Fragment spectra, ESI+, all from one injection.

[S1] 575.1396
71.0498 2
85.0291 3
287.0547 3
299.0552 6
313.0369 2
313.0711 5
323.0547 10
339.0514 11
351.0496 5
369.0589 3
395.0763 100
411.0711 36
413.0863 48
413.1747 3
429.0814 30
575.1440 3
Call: Best ion formula, uncertain: C27H27O14+. tR 5.1 min.
Fragment ions: m/z 299.0552 C16H11O6+; m/z 313.0711 C17H13O6+; m/z 323.0547 C18H11O6+; m/z 339.0514 C18H11O7+; m/z 351.0496 C19H11O7+; m/z 395.0763 C21H15O8+ (C6H12O6 lost); m/z 411.0711 C21H15O9+ (C6H12O5 lost); m/z 413.0863 C21H17O9+ (C6H10O5 lost); m/z 429.0814 C21H17O10+ (C6H10O4 lost); m/z 575.1440 C27H27O14+ (precursor)

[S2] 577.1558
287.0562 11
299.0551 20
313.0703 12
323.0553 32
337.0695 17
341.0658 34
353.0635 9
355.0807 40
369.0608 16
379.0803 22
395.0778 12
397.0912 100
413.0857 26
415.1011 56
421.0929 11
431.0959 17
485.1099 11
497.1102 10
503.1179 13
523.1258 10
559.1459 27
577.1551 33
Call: Ion C27H29O14+, likely [M+H]+ of C27H28O14; structure open. tR 5.1 min.
Fragment ions: m/z 287.0562 C15H11O6+; m/z 299.0551 C16H11O6+; m/z 313.0703 C17H13O6+; m/z 323.0553 C18H11O6+; m/z 337.0695 C19H13O6+; m/z 341.0658 C18H13O7+; m/z 355.0807 C19H15O7+; m/z 369.0608 C19H13O8+; m/z 379.0803 C21H15O7+ (C6H14O7 lost); m/z 395.0778 C21H15O8+ (C6H14O6 lost); m/z 397.0912 C21H17O8+ (C6H12O6 lost); m/z 413.0857 C21H17O9+ (C6H12O5 lost); m/z 415.1011 C21H19O9+ (C6H10O5 lost); m/z 431.0959 C21H19O10+ (C6H10O4 lost); m/z 485.1099 C24H21O11+ (C3H8O3 lost); m/z 497.1102 C25H21O11+ (C2H8O3 lost); m/z 503.1179 C24H23O12+ (C3H6O2 lost); m/z 523.1258 C27H23O11+ (3 H2O lost); m/z 559.1459 C27H27O13+ (H2O lost); m/z 577.1551 C27H29O14+ (precursor)

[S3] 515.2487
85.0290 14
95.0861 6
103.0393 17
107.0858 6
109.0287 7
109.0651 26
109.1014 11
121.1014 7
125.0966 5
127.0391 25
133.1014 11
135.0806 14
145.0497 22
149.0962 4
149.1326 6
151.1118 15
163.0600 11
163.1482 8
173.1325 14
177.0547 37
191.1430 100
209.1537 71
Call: The ion is C25H39O11+. tR 5.1 min.
Fragment ions: m/z 85.0290 C4H5O2+; m/z 95.0861 C7H11+; m/z 103.0393 C4H7O3+; m/z 107.0858 C8H11+; m/z 109.0287 C6H5O2+; m/z 109.0651 C7H9O+; m/z 109.1014 C8H13+; m/z 121.1014 C9H13+; m/z 125.0966 C8H13O+; m/z 127.0391 C6H7O3+; m/z 133.1014 C10H13+; m/z 135.0806 C9H11O+; m/z 145.0497 C6H9O4+; m/z 149.0962 C10H13O+; m/z 149.1326 C11H17+; m/z 151.1118 C10H15O+; m/z 163.0600 C6H11O5+; m/z 163.1482 C12H19+; m/z 173.1325 C13H17+; m/z 177.0547 C10H9O3+; m/z 191.1430 C13H19O+; m/z 209.1537 C13H21O2+

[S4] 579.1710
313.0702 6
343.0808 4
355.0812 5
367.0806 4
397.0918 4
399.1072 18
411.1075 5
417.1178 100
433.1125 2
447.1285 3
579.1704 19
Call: Ion C27H31O14+, likely [M+H]+ of C27H30O14; structure open. tR 5.1 min.
Fragment ions: m/z 313.0702 C17H13O6+; m/z 355.0812 C19H15O7+; m/z 399.1072 C21H19O8+ (C6H12O6 lost); m/z 411.1075 C22H19O8+ (C5H12O6 lost); m/z 417.1178 C21H21O9+ (C6H10O5 lost); m/z 579.1704 C27H31O14+ (precursor)

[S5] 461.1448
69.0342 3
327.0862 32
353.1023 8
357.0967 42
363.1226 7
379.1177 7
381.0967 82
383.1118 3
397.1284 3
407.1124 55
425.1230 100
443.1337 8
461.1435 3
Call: The ion is C23H25O10+. Class: Flavonoids. tR 5.1 min.
Fragment ions: m/z 327.0862 C18H15O6+ (C5H10O4 lost); m/z 353.1023 C20H17O6+ (C3H8O4 lost); m/z 357.0967 C19H17O7+ (C4H8O3 lost); m/z 363.1226 C22H19O5+ (CH6O5 lost); m/z 379.1177 C22H19O6+ (CH6O4 lost); m/z 381.0967 C21H17O7+ (C2H8O3 lost); m/z 407.1124 C23H19O7+ (3 H2O lost); m/z 425.1230 C23H21O8+ (2 H2O lost); m/z 443.1337 C23H23O9+ (H2O lost); m/z 461.1435 C23H25O10+ (precursor)

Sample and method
Organism or sample type: Saccharum officinarum
Instrument: Orbitrap Fusion
Study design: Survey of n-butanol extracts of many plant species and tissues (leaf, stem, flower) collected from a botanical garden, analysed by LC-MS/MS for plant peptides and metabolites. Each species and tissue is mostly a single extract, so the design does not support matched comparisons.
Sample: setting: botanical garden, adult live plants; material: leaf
Data set: UM Matthaei botanical garden & Herbarium
